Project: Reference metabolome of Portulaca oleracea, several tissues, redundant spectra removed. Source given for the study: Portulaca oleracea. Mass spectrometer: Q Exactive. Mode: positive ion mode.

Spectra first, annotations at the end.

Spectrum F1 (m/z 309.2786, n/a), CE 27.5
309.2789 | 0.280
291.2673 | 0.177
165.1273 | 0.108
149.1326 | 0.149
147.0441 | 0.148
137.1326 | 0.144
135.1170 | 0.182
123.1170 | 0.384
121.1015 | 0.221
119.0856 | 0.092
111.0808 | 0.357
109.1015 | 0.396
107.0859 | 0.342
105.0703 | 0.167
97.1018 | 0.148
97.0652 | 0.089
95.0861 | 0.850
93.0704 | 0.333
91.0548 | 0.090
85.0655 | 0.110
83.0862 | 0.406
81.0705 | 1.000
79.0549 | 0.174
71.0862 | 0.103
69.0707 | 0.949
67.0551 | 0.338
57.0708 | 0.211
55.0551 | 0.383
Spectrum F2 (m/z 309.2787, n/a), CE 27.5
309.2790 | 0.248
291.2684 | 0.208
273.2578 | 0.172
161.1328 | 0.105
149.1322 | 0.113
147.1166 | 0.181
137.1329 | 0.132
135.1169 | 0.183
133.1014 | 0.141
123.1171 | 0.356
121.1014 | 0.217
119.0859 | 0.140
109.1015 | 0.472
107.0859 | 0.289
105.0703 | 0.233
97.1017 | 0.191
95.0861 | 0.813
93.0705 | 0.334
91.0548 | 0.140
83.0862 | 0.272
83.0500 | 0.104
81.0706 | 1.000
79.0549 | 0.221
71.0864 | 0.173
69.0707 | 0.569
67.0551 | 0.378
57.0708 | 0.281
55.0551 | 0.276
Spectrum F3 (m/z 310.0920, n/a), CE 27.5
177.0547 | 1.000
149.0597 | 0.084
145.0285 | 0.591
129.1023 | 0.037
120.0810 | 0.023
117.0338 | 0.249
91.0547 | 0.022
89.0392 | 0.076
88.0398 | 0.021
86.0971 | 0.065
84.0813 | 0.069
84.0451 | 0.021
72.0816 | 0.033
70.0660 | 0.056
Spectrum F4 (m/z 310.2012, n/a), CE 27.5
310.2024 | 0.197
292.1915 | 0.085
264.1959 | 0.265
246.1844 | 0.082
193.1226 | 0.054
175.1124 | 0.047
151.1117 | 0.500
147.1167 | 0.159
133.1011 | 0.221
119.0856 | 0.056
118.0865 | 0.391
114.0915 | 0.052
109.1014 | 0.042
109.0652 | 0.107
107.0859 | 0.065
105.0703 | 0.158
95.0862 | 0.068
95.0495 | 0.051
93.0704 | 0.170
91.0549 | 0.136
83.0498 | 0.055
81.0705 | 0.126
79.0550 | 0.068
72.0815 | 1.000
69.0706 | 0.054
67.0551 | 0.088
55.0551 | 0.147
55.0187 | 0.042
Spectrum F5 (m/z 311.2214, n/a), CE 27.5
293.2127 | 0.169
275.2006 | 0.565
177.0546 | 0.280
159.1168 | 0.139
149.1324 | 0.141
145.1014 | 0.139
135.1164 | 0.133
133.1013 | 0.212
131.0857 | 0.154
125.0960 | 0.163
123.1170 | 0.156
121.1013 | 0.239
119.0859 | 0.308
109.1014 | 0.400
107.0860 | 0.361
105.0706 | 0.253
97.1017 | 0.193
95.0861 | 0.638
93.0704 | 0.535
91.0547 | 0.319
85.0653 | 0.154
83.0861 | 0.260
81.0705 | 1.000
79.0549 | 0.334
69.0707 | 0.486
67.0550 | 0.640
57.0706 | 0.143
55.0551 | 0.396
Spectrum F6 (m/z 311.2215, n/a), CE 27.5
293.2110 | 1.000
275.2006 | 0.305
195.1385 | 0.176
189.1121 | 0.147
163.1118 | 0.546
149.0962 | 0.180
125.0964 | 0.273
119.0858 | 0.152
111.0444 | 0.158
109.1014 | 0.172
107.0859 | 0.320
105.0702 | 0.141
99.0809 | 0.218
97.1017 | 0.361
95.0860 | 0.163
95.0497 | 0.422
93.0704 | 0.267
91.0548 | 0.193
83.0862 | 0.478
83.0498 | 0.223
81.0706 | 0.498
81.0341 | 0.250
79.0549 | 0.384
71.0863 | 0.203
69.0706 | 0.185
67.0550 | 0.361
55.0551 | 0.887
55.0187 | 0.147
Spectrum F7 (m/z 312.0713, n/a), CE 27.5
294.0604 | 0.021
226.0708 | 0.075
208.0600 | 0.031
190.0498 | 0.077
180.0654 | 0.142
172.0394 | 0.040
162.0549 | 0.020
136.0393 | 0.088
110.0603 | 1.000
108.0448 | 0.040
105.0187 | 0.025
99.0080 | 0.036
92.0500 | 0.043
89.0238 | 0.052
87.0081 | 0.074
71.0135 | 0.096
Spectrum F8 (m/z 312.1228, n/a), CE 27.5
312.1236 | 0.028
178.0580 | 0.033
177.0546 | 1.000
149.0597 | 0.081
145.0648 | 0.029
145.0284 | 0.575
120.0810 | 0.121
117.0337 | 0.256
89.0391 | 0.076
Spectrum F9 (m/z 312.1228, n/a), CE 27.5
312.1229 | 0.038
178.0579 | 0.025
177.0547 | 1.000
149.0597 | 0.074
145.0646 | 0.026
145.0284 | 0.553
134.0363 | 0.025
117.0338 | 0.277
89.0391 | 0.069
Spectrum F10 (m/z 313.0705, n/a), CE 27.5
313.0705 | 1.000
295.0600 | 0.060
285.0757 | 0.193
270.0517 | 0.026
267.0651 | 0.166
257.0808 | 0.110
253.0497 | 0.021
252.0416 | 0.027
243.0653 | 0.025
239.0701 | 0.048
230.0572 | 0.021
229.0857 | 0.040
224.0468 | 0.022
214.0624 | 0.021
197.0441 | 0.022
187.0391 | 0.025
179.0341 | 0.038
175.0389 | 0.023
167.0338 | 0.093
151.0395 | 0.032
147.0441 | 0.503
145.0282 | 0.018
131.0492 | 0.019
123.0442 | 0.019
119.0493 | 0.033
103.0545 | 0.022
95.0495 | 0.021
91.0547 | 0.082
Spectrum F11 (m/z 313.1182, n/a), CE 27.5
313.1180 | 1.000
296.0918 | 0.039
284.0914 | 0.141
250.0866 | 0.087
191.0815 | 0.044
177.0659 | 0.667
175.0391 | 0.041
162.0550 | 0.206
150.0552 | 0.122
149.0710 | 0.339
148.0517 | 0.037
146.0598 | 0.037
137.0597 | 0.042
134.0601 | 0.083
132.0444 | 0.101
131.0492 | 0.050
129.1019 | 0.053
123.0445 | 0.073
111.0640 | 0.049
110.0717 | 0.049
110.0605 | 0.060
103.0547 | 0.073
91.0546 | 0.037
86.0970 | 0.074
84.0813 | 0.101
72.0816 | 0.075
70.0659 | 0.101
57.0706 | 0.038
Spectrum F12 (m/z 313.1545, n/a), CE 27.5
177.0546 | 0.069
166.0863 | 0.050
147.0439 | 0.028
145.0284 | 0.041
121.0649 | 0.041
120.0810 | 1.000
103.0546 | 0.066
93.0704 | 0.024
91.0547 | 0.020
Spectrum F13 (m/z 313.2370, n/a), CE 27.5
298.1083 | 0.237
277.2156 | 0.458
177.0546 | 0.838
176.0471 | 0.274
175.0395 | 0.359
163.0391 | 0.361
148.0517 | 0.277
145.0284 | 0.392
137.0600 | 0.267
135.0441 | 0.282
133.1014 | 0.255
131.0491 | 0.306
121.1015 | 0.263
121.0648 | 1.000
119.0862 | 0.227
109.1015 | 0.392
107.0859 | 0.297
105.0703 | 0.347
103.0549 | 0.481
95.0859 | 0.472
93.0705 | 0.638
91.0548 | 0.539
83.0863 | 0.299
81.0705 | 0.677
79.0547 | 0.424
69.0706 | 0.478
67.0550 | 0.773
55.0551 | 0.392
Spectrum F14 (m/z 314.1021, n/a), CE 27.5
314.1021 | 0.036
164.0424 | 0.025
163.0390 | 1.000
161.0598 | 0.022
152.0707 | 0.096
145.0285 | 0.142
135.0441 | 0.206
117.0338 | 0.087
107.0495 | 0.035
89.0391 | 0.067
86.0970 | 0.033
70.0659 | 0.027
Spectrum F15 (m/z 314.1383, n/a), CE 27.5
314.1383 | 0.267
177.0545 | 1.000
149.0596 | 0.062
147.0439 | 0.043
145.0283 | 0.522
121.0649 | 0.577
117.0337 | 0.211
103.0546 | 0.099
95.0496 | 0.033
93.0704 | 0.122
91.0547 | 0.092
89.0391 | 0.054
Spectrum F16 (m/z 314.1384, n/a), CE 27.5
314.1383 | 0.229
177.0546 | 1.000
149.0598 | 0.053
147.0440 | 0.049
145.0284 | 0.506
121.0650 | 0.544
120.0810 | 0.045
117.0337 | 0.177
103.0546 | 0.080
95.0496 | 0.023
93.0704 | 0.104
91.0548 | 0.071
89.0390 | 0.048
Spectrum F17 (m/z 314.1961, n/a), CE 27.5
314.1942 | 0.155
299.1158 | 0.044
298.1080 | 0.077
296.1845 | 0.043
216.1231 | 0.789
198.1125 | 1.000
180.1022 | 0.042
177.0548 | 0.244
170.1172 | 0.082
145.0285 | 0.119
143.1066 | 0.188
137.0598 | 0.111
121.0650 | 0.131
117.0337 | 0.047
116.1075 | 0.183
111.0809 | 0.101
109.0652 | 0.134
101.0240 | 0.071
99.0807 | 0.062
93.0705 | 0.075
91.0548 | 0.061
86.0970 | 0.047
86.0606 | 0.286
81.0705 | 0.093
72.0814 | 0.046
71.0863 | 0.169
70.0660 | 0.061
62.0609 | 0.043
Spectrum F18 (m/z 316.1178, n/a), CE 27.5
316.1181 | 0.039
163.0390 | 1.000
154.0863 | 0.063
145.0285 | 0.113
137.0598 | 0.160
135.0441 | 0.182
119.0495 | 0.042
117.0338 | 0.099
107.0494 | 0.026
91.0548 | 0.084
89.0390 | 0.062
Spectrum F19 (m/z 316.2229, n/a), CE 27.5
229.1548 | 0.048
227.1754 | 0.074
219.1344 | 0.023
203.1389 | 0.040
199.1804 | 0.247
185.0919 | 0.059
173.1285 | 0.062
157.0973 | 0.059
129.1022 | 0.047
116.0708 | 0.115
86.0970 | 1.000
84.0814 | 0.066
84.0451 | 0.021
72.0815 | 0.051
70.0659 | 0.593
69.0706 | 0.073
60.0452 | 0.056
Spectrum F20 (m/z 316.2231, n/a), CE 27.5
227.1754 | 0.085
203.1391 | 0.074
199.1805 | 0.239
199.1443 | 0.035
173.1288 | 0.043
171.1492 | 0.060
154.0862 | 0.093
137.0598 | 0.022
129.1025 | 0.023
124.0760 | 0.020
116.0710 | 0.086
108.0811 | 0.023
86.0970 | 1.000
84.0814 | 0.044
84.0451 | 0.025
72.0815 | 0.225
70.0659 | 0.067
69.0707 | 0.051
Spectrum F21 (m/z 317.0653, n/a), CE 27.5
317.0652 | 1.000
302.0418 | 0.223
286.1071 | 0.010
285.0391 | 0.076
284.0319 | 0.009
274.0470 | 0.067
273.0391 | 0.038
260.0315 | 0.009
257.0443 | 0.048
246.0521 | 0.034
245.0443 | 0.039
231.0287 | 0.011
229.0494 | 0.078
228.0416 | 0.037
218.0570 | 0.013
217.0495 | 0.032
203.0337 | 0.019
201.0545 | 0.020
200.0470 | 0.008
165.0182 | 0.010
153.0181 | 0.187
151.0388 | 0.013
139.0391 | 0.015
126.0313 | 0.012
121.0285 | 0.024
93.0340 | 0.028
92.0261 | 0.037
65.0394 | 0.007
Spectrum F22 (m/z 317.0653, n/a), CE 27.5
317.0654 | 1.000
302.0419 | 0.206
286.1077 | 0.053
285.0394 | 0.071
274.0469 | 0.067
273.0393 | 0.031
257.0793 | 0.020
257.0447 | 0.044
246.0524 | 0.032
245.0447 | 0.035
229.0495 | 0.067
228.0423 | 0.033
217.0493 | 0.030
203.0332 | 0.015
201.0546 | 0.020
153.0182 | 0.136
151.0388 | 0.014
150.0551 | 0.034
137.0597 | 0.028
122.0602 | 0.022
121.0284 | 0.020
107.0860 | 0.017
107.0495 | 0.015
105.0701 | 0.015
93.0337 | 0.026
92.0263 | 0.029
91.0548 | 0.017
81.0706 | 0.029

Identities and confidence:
F1 (309.2786): Ion formula C20H37O2+; adduct and structure open. Likely class: Fatty Acyls.
Peak assignments: 55.0551: C4H7+ | 57.0708: C4H9+ | 67.0551: C5H7+ | 69.0707: C5H9+ | 71.0862: C5H11+ | 79.0549: C6H7+ | 81.0705: C6H9+ | 83.0862: C6H11+ | 85.0655: C5H9O+ | 91.0548: C7H7+ | 93.0704: C7H9+ | 95.0861: C7H11+ | 97.0652: C6H9O+ | 97.1018: C7H13+ | 105.0703: C8H9+ | 107.0859: C8H11+ | 109.1015: C8H13+ | 111.0808: C7H11O+ | 119.0856: C9H11+ | 121.1015: C9H13+ | 123.1170: C9H15+ | 135.1170: C10H15+ | 137.1326: C10H17+ | 149.1326: C11H17+ | 165.1273: C11H17O+ | 309.2789: C20H37O2+ (precursor)
F2 (309.2787): Ion formula C20H37O2+; adduct and structure open. Likely class: Fatty Acyls.
Peak assignments: 55.0551: C4H7+ | 57.0708: C4H9+ | 67.0551: C5H7+ | 69.0707: C5H9+ | 71.0864: C5H11+ | 79.0549: C6H7+ | 81.0706: C6H9+ | 83.0500: C5H7O+ | 83.0862: C6H11+ | 91.0548: C7H7+ | 93.0705: C7H9+ | 95.0861: C7H11+ | 97.1017: C7H13+ | 105.0703: C8H9+ | 107.0859: C8H11+ | 109.1015: C8H13+ | 119.0859: C9H11+ | 121.1014: C9H13+ | 123.1171: C9H15+ | 133.1014: C10H13+ | 135.1169: C10H15+ | 137.1329: C10H17+ | 147.1166: C11H15+ | 149.1322: C11H17+ | 161.1328: C12H17+ | 273.2578: C20H33+ (2 H2O lost) | 291.2684: C20H35O+ (H2O lost) | 309.2790: C20H37O2+ (precursor)
F3 (310.0920): Ion formula C14H16NO7+; adduct and structure open.
Peak assignments: 70.0660: C4H8N+ | 84.0813: C5H10N+ | 89.0392: C7H5+ | 117.0338: C8H5O+ | 145.0285: C9H5O2+ | 149.0597: C9H9O2+ | 177.0547: C10H9O3+
F4 (310.2012): Ion C17H28NO4+, likely [M+H]+ of C17H27NO4; structure open. Likely class: Carboxylic acids and derivatives.
Peak assignments: 55.0187: C3H3O+ | 55.0551: C4H7+ | 67.0551: C5H7+ | 69.0706: C5H9+ | 72.0815: C4H10N+ | 79.0550: C6H7+ | 81.0705: C6H9+ | 83.0498: C5H7O+ | 91.0549: C7H7+ | 93.0704: C7H9+ | 95.0495: C6H7O+ | 95.0862: C7H11+ | 105.0703: C8H9+ | 107.0859: C8H11+ | 109.0652: C7H9O+ | 109.1014: C8H13+ | 114.0915: C6H12NO+ | 118.0865: C5H12NO2+ | 119.0856: C9H11+ | 133.1011: C10H13+ | 147.1167: C11H15+ | 151.1117: C10H15O+ | 175.1124: C12H15O+ | 193.1226: C12H17O2+ | 264.1959: C16H26NO2+ (CH2O2 lost) | 292.1915: C17H26NO3+ (H2O lost) | 310.2024: C17H28NO4+ (precursor)
Chance of each structure for C17H27NO4 [M+H]+: CCC=CCC1C(=O)CCC1CC(=O)NC(C(=O)O)C(C)C (in silico): 0.14 | none of these: 0.86
F5 (311.2214): Ion formula C18H31O4+; adduct and structure open. Likely class: Fatty Acyls.
Peak assignments: 55.0551: C4H7+ | 57.0706: C4H9+ | 67.0550: C5H7+ | 69.0707: C5H9+ | 79.0549: C6H7+ | 81.0705: C6H9+ | 83.0861: C6H11+ | 85.0653: C5H9O+ | 91.0547: C7H7+ | 93.0704: C7H9+ | 95.0861: C7H11+ | 97.1017: C7H13+ | 105.0706: C8H9+ | 107.0860: C8H11+ | 109.1014: C8H13+ | 119.0859: C9H11+ | 121.1013: C9H13+ | 123.1170: C9H15+ | 125.0960: C8H13O+ | 131.0857: C10H11+ | 133.1013: C10H13+ | 135.1164: C10H15+ | 145.1014: C11H13+ | 149.1324: C11H17+ | 159.1168: C12H15+ | 275.2006: C18H27O2+ (2 H2O lost)
F6 (311.2215): Ion formula C18H31O4+; adduct and structure open.
Peak assignments: 55.0187: C3H3O+ | 55.0551: C4H7+ | 67.0550: C5H7+ | 69.0706: C5H9+ | 71.0863: C5H11+ | 79.0549: C6H7+ | 81.0341: C5H5O+ | 81.0706: C6H9+ | 83.0498: C5H7O+ | 83.0862: C6H11+ | 91.0548: C7H7+ | 93.0704: C7H9+ | 95.0497: C6H7O+ | 95.0860: C7H11+ | 97.1017: C7H13+ | 99.0809: C6H11O+ | 105.0702: C8H9+ | 107.0859: C8H11+ | 109.1014: C8H13+ | 111.0444: C6H7O2+ | 119.0858: C9H11+ | 125.0964: C8H13O+ | 149.0962: C10H13O+ | 163.1118: C11H15O+ | 189.1121: C9H17O4+ | 195.1385: C12H19O2+ | 275.2006: C18H27O2+ (2 H2O lost) | 293.2110: C18H29O3+ (H2O lost)
F7 (312.0713): Ion formula probably C13H14NO8+.
Peak assignments: 71.0135: C3H3O2+ | 87.0081: C3H3O3+ | 89.0238: C3H5O3+ | 92.0500: C6H6N+ | 108.0448: C6H6NO+ | 110.0603: C6H8NO+ | 136.0393: C7H6NO2+ | 172.0394: C10H6NO2+ | 180.0654: C9H10NO3+ | 190.0498: C10H8NO3+ | 226.0708: C10H12NO5+ (C3H2O3 lost)
F8 (312.1228): Ion formula C18H18NO4+; adduct and structure open.
Peak assignments: 89.0391: C7H5+ | 117.0337: C8H5O+ | 120.0810: C8H10N+ | 145.0284: C9H5O2+ | 149.0597: C9H9O2+ | 177.0546: C10H9O3+ | 312.1236: C18H18NO4+ (precursor)
Chance of each structure: N-trans-Feruloyloctopamine, COc1cc(C=CC(=O)NCC(O)c2ccc(O)cc2)ccc1O as [M+H-H2O]+: 0.30 | Feruloyl dehydrotyramine, COc1cc(C=CC(=O)NC=Cc2ccc(O)cc2)ccc1O as [M+H]+ (in silico): 0.03 | none of these: 0.67
F9 (312.1228): Ion formula C18H18NO4+; adduct and structure open.
Peak assignments: 89.0391: C7H5+ | 117.0338: C8H5O+ | 145.0284: C9H5O2+ | 149.0597: C9H9O2+ | 177.0547: C10H9O3+ | 312.1229: C18H18NO4+ (precursor)
F10 (313.0705): Ion C17H13O6+, likely [M+H]+ of C17H12O6; structure open.
Peak assignments: 91.0547: C7H7+ | 95.0495: C6H7O+ | 103.0545: C8H7+ | 119.0493: C8H7O+ | 147.0441: C9H7O2+ | 151.0395: C8H7O3+ | 167.0338: C8H7O4+ | 175.0389: C10H7O3+ | 179.0341: C9H7O4+ | 187.0391: C11H7O3+ | 197.0441: C9H9O5+ | 229.0857: C14H13O3+ (C3O3 lost) | 239.0701: C15H11O3+ (C2H2O3 lost) | 243.0653: C14H11O4+ (C3H2O2 lost) | 253.0497: C15H9O4+ (C2H4O2 lost) | 257.0808: C15H13O4+ (C2O2 lost) | 267.0651: C16H11O4+ (CH2O2 lost) | 285.0757: C16H13O5+ (CO lost) | 295.0600: C17H11O5+ (H2O lost) | 313.0705: C17H13O6+ (precursor)
F11 (313.1182): Ion C17H17N2O4+, likely [M+H]+ of C17H16N2O4; structure open.
Peak assignments: 57.0706: C4H9+ | 70.0659: C4H8N+ | 72.0816: C4H10N+ | 84.0813: C5H10N+ | 91.0546: C7H7+ | 103.0547: C8H7+ | 110.0605: C6H8NO+ | 123.0445: C7H7O2+ | 131.0492: C9H7O+ | 132.0444: C8H6NO+ | 134.0601: C8H8NO+ | 137.0597: C8H9O2+ | 146.0598: C9H8NO+ | 149.0710: C8H9N2O+ | 150.0552: C8H8NO2+ | 162.0550: C9H8NO2+ | 175.0391: C10H7O3+ | 177.0659: C9H9N2O2+ | 191.0815: C10H11N2O2+ | 250.0866: C16H12NO2+ (CH5NO2 lost) | 284.0914: C16H14NO4+ (CH3N lost) | 296.0918: C17H14NO4+ (NH3 lost) | 313.1180: C17H17N2O4+ (precursor)
Chance of each structure for C17H16N2O4 [M+H]+: Dictyoquinazol A, COc1ccc(-n2cnc3ccc(OC)cc3c2=O)c(CO)c1: 0.14 | none of these: 0.86
F12 (313.1545): Level 2: Phe-Phe | C18H20N2O3 | [M+H]+ | NC(Cc1ccccc1)C(=O)NC(Cc1ccccc1)C(=O)O. Class: Carboxylic acids and derivatives.
Peak assignments: 91.0547: C7H7+ benzyl/tropylium | 93.0704: C7H9+ (*Cc1ccccc1) | 103.0546: C8H7+ | 120.0810: C8H10N+ phenylalanine immonium | 166.0863: C9H12NO2+ (*NC(Cc1ccccc1)C(=O)O)
F13 (313.2370): Ion formula C18H33O4+; adduct and structure open.
Peak assignments: 55.0551: C4H7+ | 67.0550: C5H7+ | 69.0706: C5H9+ | 79.0547: C6H7+ | 81.0705: C6H9+ | 83.0863: C6H11+ | 91.0548: C7H7+ | 93.0705: C7H9+ | 95.0859: C7H11+ | 103.0549: C8H7+ | 105.0703: C8H9+ | 107.0859: C8H11+ | 109.1015: C8H13+ | 119.0862: C9H11+ | 121.0648: C8H9O+ | 121.1015: C9H13+ | 131.0491: C9H7O+ | 133.1014: C10H13+ | 135.0441: C8H7O2+ | 137.0600: C8H9O2+ | 277.2156: C18H29O2+ (2 H2O lost)
F14 (314.1021): Ion formula probably C17H16NO5+.
Peak assignments: 89.0391: C7H5+ | 117.0338: C8H5O+ | 135.0441: C8H7O2+ | 145.0285: C9H5O2+ | 152.0707: C8H10NO2+ | 163.0390: C9H7O3+ | 314.1021: C17H16NO5+ (precursor)
F15 (314.1383): [M+H]+, C18H19NO4, c1cc(O)ccc1CCNC(=O)C=Cc1ccc(O)c(OC)c1, feruloyltyramine [level 2]. Compound class: Phenols.
Peak assignments: 89.0391: C7H5+ | 91.0547: C7H7+ benzyl/tropylium | 93.0704: C7H9+ | 95.0496: C6H7O+ (*c1ccc(O)cc1) | 103.0546: C8H7+ | 117.0337: C8H5O+ | 121.0649: C8H9O+ (*CCc1ccc(O)cc1) | 145.0283: C9H5O2+ | 149.0596: C9H9O2+ (*C=Cc1ccc(O)c(OC)c1) | 177.0545: C10H9O3+ feruloyl acylium | 314.1383: C18H20NO4+ (precursor)
F16 (314.1384): feruloyltyramine, C18H19NO4, [M+H]+, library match (level 2). SMILES c1cc(C=CC(=O)NCCc2ccc(O)cc2)cc(OC)c1O. Class: Benzenoids > Phenols.
Peak assignments: 89.0390: C7H5+ | 91.0548: C7H7+ benzyl/tropylium | 93.0704: C7H9+ | 95.0496: C6H7O+ (*c1ccc(O)cc1) | 103.0546: C8H7+ | 117.0337: C8H5O+ | 121.0650: C8H9O+ (*CCc1ccc(O)cc1) | 145.0284: C9H5O2+ | 149.0598: C9H9O2+ (*C=Cc1ccc(O)c(OC)c1) | 177.0546: C10H9O3+ feruloyl acylium | 314.1383: C18H20NO4+ (precursor)
F17 (314.1961): Ion formula C16H28NO5+; adduct and structure open.
Peak assignments: 62.0609: C2H8NO+ | 70.0660: C4H8N+ | 71.0863: C5H11+ | 72.0814: C4H10N+ | 81.0705: C6H9+ | 86.0606: C4H8NO+ | 86.0970: C5H12N+ | 91.0548: C7H7+ | 93.0705: C7H9+ | 99.0807: C6H11O+ | 101.0240: C4H5O3+ | 109.0652: C7H9O+ | 111.0809: C7H11O+ | 116.1075: C6H14NO+ | 117.0337: C8H5O+ | 121.0650: C8H9O+ | 137.0598: C8H9O2+ | 143.1066: C8H15O2+ | 145.0285: C9H5O2+ | 170.1172: C9H16NO2+ | 180.1022: C10H14NO2+ | 198.1125: C10H16NO3+ | 216.1231: C10H18NO4+ (C6H10O lost) | 314.1942: C16H28NO5+ (precursor)
F18 (316.1178): Ion formula C17H18NO5+; adduct and structure open.
Peak assignments: 89.0390: C7H5+ | 91.0548: C7H7+ | 117.0338: C8H5O+ | 119.0495: C8H7O+ | 135.0441: C8H7O2+ | 137.0598: C8H9O2+ | 145.0285: C9H5O2+ | 154.0863: C8H12NO2+ | 163.0390: C9H7O3+ | 316.1181: C17H18NO5+ (precursor)
F19 (316.2229): Ion C15H30N3O4+, likely [M+H]+ of C15H29N3O4; structure open.
Peak assignments: 60.0452: C2H6NO+ | 69.0706: C5H9+ | 70.0659: C4H8N+ | 72.0815: C4H10N+ | 84.0814: C5H10N+ | 86.0970: C5H12N+ | 116.0708: C5H10NO2+ | 129.1022: C6H13N2O+ | 157.0973: C7H13N2O2+ | 173.1285: C8H17N2O2+ | 185.0919: C8H13N2O3+ | 199.1804: C11H23N2O+ | 203.1389: C9H19N2O3+ | 227.1754: C12H23N2O2+ (C3H7NO2 lost) | 229.1548: C11H21N2O3+ (C4H9NO lost)
F20 (316.2231): Ion C15H30N3O4+, likely [M+H]+ of C15H29N3O4; structure open.
Peak assignments: 69.0707: C5H9+ | 70.0659: C4H8N+ | 72.0815: C4H10N+ | 84.0814: C5H10N+ | 86.0970: C5H12N+ | 116.0710: C5H10NO2+ | 154.0862: C8H12NO2+ | 171.1492: C9H19N2O+ | 173.1288: C8H17N2O2+ | 199.1805: C11H23N2O+ | 203.1391: C9H19N2O3+ | 227.1754: C12H23N2O2+ (C3H7NO2 lost)
F21 (317.0653): Ion formula C16H13O7+; adduct and structure open. Likely class: Flavonoids.
Peak assignments: 92.0261: C6H4O+• | 93.0340: C6H5O+ | 121.0285: C7H5O2+ | 139.0391: C7H7O3+ | 151.0388: C8H7O3+ | 153.0181: C7H5O4+ | 165.0182: C8H5O4+ | 201.0545: C12H9O3+ | 203.0337: C11H7O4+ | 217.0495: C12H9O4+ | 228.0416: C13H8O4+• | 229.0494: C13H9O4+ (C3H4O3 lost) | 231.0287: C12H7O5+ (C4H6O2 lost) | 245.0443: C13H9O5+ (C3H4O2 lost) | 246.0521: C13H10O5+• | 257.0443: C14H9O5+ (C2H4O2 lost) | 273.0391: C14H9O6+ (C2H4O lost) | 274.0470: C14H10O6+• | 285.0391: C15H9O6+ (CH4O lost) | 302.0418: C15H10O7+• | 317.0652: C16H13O7+ (precursor)
F22 (317.0653): Ion formula C16H13O7+; adduct and structure open. Likely class: Flavonoids.
Peak assignments: 91.0548: C7H7+ | 92.0263: C6H4O+• | 93.0337: C6H5O+ | 105.0701: C8H9+ | 107.0495: C7H7O+ | 121.0284: C7H5O2+ | 137.0597: C8H9O2+ | 151.0388: C8H7O3+ | 153.0182: C7H5O4+ | 201.0546: C12H9O3+ | 203.0332: C11H7O4+ | 217.0493: C12H9O4+ | 228.0423: C13H8O4+• | 229.0495: C13H9O4+ (C3H4O3 lost) | 245.0447: C13H9O5+ (C3H4O2 lost) | 246.0524: C13H10O5+• | 257.0447: C14H9O5+ (C2H4O2 lost) | 273.0393: C14H9O6+ (C2H4O lost) | 274.0469: C14H10O6+• | 285.0394: C15H9O6+ (CH4O lost) | 302.0419: C15H10O7+• | 317.0654: C16H13O7+ (precursor)
